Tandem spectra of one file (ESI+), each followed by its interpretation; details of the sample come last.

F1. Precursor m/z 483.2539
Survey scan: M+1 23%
129.102 100 C6H13N2O+
116.071 15 C5H10NO2+
84.081 13 C5H10N+
70.066 12 C4H8N+
240.134 11 C11H18N3O3+
244.165 8 C11H22N3O3+
72.081 5 C4H10N+
130.105 5
110.072 5 C5H8N3+
225.102 5 C14H13N2O+
ID: C21H35N6O7+; most likely C21H34N6O7 as [M+H]+. No structure assigned. (p = 0.95). tR 7.3 min. Collision energy 30.
Candidates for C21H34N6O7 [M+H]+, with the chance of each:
  NCCCCC(NC(=O)C(CCC(N)=O)NC(=O)C1CCC(=O)N1)C(=O)N1CCCC1C(=O)O (in silico) (20%)
  other (80%)

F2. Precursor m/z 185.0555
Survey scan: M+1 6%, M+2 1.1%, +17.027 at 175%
143.045 100 C5H7N2O3+
115.050 95 C4H7N2O2+
185.055 48 precursor
183.096 40
85.040 31 C3H5N2O+
110.080 19
137.090 14
140.143 11
109.076 9
144.048 6
ID: The ion is C7H9N2O4+. (p = 0.97). tR 7.3 min. Collision energy 30.

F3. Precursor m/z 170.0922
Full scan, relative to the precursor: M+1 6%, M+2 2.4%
170.092 100 precursor
109.076 27 C6H9N2+
126.103 19 C6H12N3+
96.069 16
124.087 16 C6H10N3+
152.070 14
125.107 13
109.065 12
124.051 8 C5H6N3O+
97.076 6 C5H9N2+
ID: C7H12N3O2+; most likely C7H11N3O2 as [M+H]+. No structure assigned. (p = 0.99). tR 7.4 min. Collision energy 30.
Candidates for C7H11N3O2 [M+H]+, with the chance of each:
  3-methylhistidine, Cn1cncc1CC(N)C(=O)O (15%)
  1-Methyl-L-histidine, Cn1cnc(CC(N)C(=O)O)c1 (9%)
  other (76%)

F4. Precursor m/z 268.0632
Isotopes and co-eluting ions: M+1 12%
222.058 100 C11H12NO2S+
118.065 17 C8H8N+
176.053 16 C10H10NS+
164.070 15 C9H10NO2+
223.062 13
148.023 9 C8H6NS+
149.026 8
105.001 6 C3H5O2S+
110.071 5
120.081 5 C8H10N+
ID: C12H14NO4S+; most likely C12H13NO4S as [M+H]+. No structure assigned. Class: Carboxylic acids and derivatives. (p = 0.93). tR 7.4 min. Collision energy 30.
Candidates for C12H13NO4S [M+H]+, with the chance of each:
  O=C(O)C1CSC(Cc2ccccc2)(C(=O)O)N1 (in silico) (17%)
  O=C(O)C1CSC(C(C(=O)O)c2ccccc2)N1 (3%)
  other (80%)

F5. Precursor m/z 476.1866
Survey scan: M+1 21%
138.055 100 C7H8NO2+
148.060 64 C5H10NO4+
168.065 43 C8H10NO3+
301.139 36 C13H21N2O6+
144.065 30 C6H10NO3+
186.076 29 C8H12NO4+
72.081 26
89.108 20
126.055 18 C6H8NO2+
116.071 17 C5H10NO2+
ID: Tentative: (anNAM)-Ae (C19H29N3O11, [M+H]+), CC(=O)NC1C2OCC(O2)C(O)C1OC(C)C(=O)NC(C)C(=O)NC(CCC(=O)O)C(=O)O, or a close isomer. Compound class: Carboxylic acids and derivatives. tR 7.4 min. Collision energy 30.

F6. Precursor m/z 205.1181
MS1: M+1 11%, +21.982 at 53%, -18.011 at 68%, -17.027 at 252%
130.086 100 C6H12NO2+
126.055 60 C6H8NO2+
140.070 51 C7H10NO2+
144.065 51 C6H10NO3+
160.097 49 C7H14NO3+
138.055 46 C7H8NO2+
158.081 45 C7H12NO3+
70.066 40 C4H8N+
129.102 34 C6H13N2O+
84.045 32 C4H6NO+
ID: C8H17N2O4+; most likely C8H16N2O4 as [M+H]+. No structure assigned. (p = 0.92). tR 7.4 min. Collision energy 30.

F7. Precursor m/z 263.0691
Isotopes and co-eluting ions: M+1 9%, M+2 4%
146.027 100 C5H8NO2S+
100.022 8 C4H6NS+
147.030 6
263.069 4 precursor
105.001 3
217.064 2
ID: C9H15N2O5S+; most likely C9H14N2O5S as [M+H]+. No structure assigned. Class: Carboxylic acids and derivatives. (p = 0.99). tR 7.5 min. Collision energy 30.
Candidates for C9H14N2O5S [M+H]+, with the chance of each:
  CC(NC(=O)C1(C)NC(C(=O)O)CS1)C(=O)O (in silico) (19%)
  other (81%)

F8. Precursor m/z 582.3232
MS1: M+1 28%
129.102 100 C6H13N2O+
215.139 25 C10H19N2O3+
84.081 8 C5H10N+
240.134 8 C11H18N3O3+
70.066 7 C4H8N+
130.105 6
582.324 5 precursor
343.233 3
351.166 3
465.245 3
ID: C26H44N7O8+; most likely C26H43N7O8 as [M+H]+. No structure assigned. Class: Polypeptides. (p = 0.92). tR 7.6 min. Collision energy 30.
Candidates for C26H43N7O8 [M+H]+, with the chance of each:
  CC(C)C(NC(=O)C1CCCN1C(=O)C(CCCCN)NC(=O)C(CCC(N)=O)NC(=O)C1CCC(=O)N1)C(=O)O (in silico) (21%)
  other (79%)

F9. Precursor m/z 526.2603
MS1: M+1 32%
227.113 100
110.071 92 C5H8N3+
292.090 28 C8H14N5O7+
86.097 21 C5H12N+
209.103 17
169.061 12 C7H9N2O3+
187.071 11 C7H11N2O4+
308.171 10
182.081 10 C9H12NO3+
165.054 9 C9H9O3+
ID: C22H36N7O8+; most likely C22H35N7O8 as [M+H]+. No structure assigned. Class: Polypeptides. (p = 0.95). tR 7.6 min. Collision energy 30.
Candidates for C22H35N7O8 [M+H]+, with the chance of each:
  CCC(C)C(NC(=O)CNC(=O)C(N)CCC(=O)O)C(=O)NC(Cc1cnc[nH]1)C(=O)NC(C)C(=O)O (in silico) (14%)
  CC(C)CC(NC(=O)CNC(=O)C(N)CCC(=O)O)C(=O)NC(Cc1cnc[nH]1)C(=O)NC(C)C(=O)O (8%)
  other (78%)

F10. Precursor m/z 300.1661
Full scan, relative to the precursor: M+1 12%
300.166 100 precursor
169.097 70 C8H13N2O2+
70.066 56 C4H8N+
212.103 36 C9H14N3O3+
186.124 30 C8H16N3O2+
212.095 25 C11H10N5+
230.113 20 C9H16N3O4+
283.140 20 C12H19N4O4+
162.022 18
151.983 17
ID: C12H22N5O4+; most likely C12H21N5O4 as [M+H]+. No structure assigned. (p = 0.73). tR 7.6 min. Collision energy 30.

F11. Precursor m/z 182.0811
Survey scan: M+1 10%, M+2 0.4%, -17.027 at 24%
136.076 100 C8H10NO+
165.054 54 C9H9O3+
123.044 26 C7H7O2+
147.044 16 C9H7O2+
119.049 12 C8H7O+
137.079 9
166.058 7
182.081 6 precursor
109.076 4
124.048 2
ID: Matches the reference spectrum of Tyrosine. Formula C9H11NO3, ion [M+H]+, structure Oc1ccc(CC(N)C(=O)O)cc1. No standard was run, so an isomer is possible. Compound class: Carboxylic acids and derivatives. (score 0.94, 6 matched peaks). tR 7.6 min. Collision energy 30.

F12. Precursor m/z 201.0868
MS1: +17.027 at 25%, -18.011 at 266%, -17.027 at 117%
201.087 100 precursor
155.081 68 C7H11N2O2+
156.065 32 C7H10NO3+
70.066 18 C4H8N+
72.081 18 C4H10N+
110.060 15 C6H8NO+
183.076 14 C8H11N2O3+
86.097 13 C5H12N+
132.065 12 C5H10NO3+
84.081 12 C5H10N+
ID: The ion is C8H13N2O4+. Class: Carboxylic acids and derivatives. (p = 1.00). tR 7.6 min. Collision energy 30.

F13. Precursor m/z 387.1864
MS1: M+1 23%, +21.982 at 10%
173.092 100 C7H13N2O3+
70.066 39 C4H8N+
129.102 14 C6H13N2O+
187.107 13 C8H15N2O3+
116.071 13 C5H10NO2+
385.219 13
72.081 11 C4H10N+
174.095 8
84.081 8 C5H10N+
86.097 7 C5H12N+
ID: C16H27N4O7+; most likely C16H26N4O7 as [M+H]+. No structure assigned. Class: Polypeptides. (p = 0.96). tR 7.7 min. Collision energy 30.
Candidates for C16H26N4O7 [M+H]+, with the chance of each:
  CC(C)C(N)C(=O)NC(CC(=O)O)C(=O)NCC(=O)N1CCCC1C(=O)O (in silico) (12%)
  other (88%)

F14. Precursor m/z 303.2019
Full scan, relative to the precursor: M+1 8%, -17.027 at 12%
129.102 100 C6H13N2O+
84.081 62 C5H10N+
240.170 53 C12H22N3O2+
201.123 48 C9H17N2O3+
286.176 48 C13H24N3O4+
70.066 43 C4H8N+
86.097 42 C5H12N+
227.102 37
155.081 35 C7H11N2O2+
144.065 30 C6H10NO3+
ID: The ion is C13H27N4O4+. (p = 0.97). tR 7.7 min. Collision energy 30.

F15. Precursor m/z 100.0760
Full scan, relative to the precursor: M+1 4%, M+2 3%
100.076 100 precursor
56.050 12 C3H6N+
55.055 7 C4H7+
58.066 6 C3H8N+
82.066 5 C5H8N+
58.996 5
67.042 2
72.045 2 C3H6NO+
72.081 2 C4H10N+
59.050 2 C3H7O+
ID: The ion is C5H10NO+. (p = 0.90). tR 7.7 min. Collision energy 30.

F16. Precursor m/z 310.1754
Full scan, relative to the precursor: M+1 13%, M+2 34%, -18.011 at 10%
84.081 100 C5H10N+
136.076 82 C8H10NO+
147.113 77 C6H15N2O2+
130.086 45 C6H12NO2+
310.175 38 precursor
247.144 37 C14H19N2O2+
132.011 30
235.082 27
110.071 23 C5H8N3+
182.092 19 C8H12N3O2+
ID: C15H24N3O4+; most likely C15H23N3O4 as [M+H]+. No structure assigned. Class: Carboxylic acids and derivatives. (p = 0.96). tR 7.7 min. Collision energy 30.
Candidates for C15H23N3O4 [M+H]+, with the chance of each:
  tyrosyllysine, NCCCCC(NC(=O)C(N)Cc1ccc(O)cc1)C(=O)O (8%)
  NC(CCCCNC(=O)C(N)Cc1ccc(O)cc1)C(=O)O (in silico) (5%)
  other (87%)

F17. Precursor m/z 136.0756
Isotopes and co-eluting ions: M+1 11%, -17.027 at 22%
136.076 100 precursor
91.055 71 C7H7+
119.049 58 C8H7O+
88.076 15
120.053 6
98.097 5
92.058 4
118.065 4 C8H8N+
134.117 3
70.066 3 C4H8N+
ID: The ion is C8H10NO+. (p = 1.00) Co-elutes with F16, which gives this ion as a fragment: possibly formed in the source. tR 7.7 min. Collision energy 30.

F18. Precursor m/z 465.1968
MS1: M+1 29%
136.076 100 C8H10NO+
116.071 28 C5H10NO2+
279.133 8 C14H19N2O4+
187.071 8 C7H11N2O4+
137.079 8
159.076 8 C6H11N2O3+
70.066 7 C4H8N+
165.054 6 C9H9O3+
182.081 5 C9H12NO3+
72.081 4 C4H10N+
ID: C21H29N4O8+; most likely C21H28N4O8 as [M+H]+. No structure assigned. (p = 0.97). tR 7.7 min. Collision energy 30.

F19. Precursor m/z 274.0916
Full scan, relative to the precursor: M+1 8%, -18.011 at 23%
142.050 100 C6H8NO3+
238.071 21 C11H12NO5+
114.055 21 C5H8NO2+
130.050 17 C5H8NO3+
164.070 12 C9H10NO2+
144.102 11 C7H14NO2+
192.065 10 C10H10NO3+
170.045 8 C7H8NO4+
143.053 7
127.039 7 C6H7O3+
ID: Tentative composition C11H16NO7+. (p = 0.59). tR 7.8 min. Collision energy 30.

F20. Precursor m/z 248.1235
72.081 100 C4H10N+
160.042 61
100.103 53
147.076 51 C5H11N2O3+
98.097 46 C6H12N+
117.130 44
110.071 40 C5H8N3+
118.086 38 C5H12NO2+
90.055 37 C3H8NO2+
130.050 36 C5H8NO3+
ID: C9H18N3O5+; most likely C9H17N3O5 as [M+H]+. No structure assigned. Class: Carboxylic acids and derivatives. (p = 0.93). tR 7.8 min. Collision energy 30.
Candidates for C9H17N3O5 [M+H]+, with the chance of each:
  H-thr-gln-oh, CC(O)C(N)C(=O)NC(CCC(N)=O)C(=O)O (14%)
  other (86%)

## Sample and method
Species: Mus musculus gut microbiota
Acquired on: Thermo Q Exactive Orbitrap
Method: HILIC positive mode
Dose: 4 g/L
Material: culture medium of fecal microbiota
Time: 24 h
Treatment: 13C-cellulose
Sample: matrix: Media
Data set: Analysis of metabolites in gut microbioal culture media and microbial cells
